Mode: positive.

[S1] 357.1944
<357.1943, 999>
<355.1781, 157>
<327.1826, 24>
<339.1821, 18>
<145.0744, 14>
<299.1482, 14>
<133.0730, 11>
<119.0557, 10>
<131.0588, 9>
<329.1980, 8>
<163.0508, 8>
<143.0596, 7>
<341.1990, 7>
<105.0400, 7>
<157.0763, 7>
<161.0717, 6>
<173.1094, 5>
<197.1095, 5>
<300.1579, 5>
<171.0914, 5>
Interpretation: Precursor ion composition C17H30N2O4P+; no structure assigned. Retention time: 3.3 min.
Peak assignments: 143.0596: C9H7N2+; 327.1826: C16H28N2O3P+; 329.1980: C16H30N2O3P+; 339.1821: C17H28N2O3P+; 357.1943: precursor

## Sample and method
Sample origin: Sarcophyton glaucum
Instrument: maXis
Preparation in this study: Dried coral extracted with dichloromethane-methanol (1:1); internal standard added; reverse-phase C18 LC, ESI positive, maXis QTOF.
Latitude and longitude as deposited: 7.54 N, 134.47 E
Method: C18 reverse phase, ESI positive, maXis
Extract: dichloromethane-methanol (1:1)
Genotype: clade D
Material: soft coral tissue, dried
Title: Sarcophyton coral samples from Palau
Keywords: coral
